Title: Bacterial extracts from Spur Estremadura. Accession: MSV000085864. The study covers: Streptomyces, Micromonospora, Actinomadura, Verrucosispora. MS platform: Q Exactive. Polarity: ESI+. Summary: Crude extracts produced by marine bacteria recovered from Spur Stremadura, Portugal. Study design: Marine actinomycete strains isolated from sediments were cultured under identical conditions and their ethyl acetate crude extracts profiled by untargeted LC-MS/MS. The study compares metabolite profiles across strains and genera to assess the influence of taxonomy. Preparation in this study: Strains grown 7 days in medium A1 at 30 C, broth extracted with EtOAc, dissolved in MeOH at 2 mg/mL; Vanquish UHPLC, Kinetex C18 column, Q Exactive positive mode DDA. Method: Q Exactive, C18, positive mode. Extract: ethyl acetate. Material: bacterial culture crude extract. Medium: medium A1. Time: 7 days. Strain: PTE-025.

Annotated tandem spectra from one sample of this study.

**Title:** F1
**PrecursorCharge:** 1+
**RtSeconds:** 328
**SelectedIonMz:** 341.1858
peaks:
229.1332 = 100.00 "C14H17N2O+"; 159.0915 = 95.51 "C10H11N2+"; 95.0495 = 58.59 "C6H7O+"; 236.1065 = 36.89 "C16H14NO+"; 323.1748 = 19.84 "C20H23N2O2+ loss of H2O"; 227.1176 = 7.05 "C14H15N2O+"; 218.0961 = 6.40; 111.0442 = 5.81 "C6H7O2+"
228.1253 = 5.73; 253.1332 = 4.35 "C16H17N2O+ loss of C4H8O2"
C20H25N2O3+; most likely C20H24N2O3 as [M+H]+. No structure assigned. Class: Indoles and derivatives.

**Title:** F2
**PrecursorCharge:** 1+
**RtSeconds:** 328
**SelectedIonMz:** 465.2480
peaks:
371.1848 = 100.00 "C22H27O5+ loss of C3H10O3"; 397.2005 = 90.14 "C24H29O5+ loss of CH8O3"; 379.1899 = 54.35 "C24H27O4+ loss of CH10O4"; 465.2481 = 48.32 "C25H37O8+ (precursor)"; 233.0804 = 38.75 "C13H13O4+"; 447.2368 = 37.16 "C25H35O7+ loss of H2O"; 415.2110 = 36.16 "C24H31O6+ loss of CH6O2"; 353.1742 = 35.23 "C22H25O4+"
147.1166 = 33.64 "C11H15+"; 107.0858 = 33.50 "C8H11+"
C25H37O8+; most likely C25H36O8 as [M+H]+. No structure assigned.

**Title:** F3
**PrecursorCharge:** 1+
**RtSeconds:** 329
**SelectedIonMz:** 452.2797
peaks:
131.0857 = 100.00 "C10H11+"; 105.0702 = 86.13 "C8H9+"; 143.0853 = 59.62 "C11H11+"; 107.0859 = 59.57 "C8H11+"; 157.1013 = 56.74 "C12H13+"; 145.1013 = 56.40 "C11H13+"; 93.0703 = 53.81 "C7H9+"; 119.0857 = 52.69 "C9H11+"
91.0546 = 52.59 "C7H7+"; 79.0549 = 52.49 "C6H7+"
Composition C28H38NO4+; not identified further.
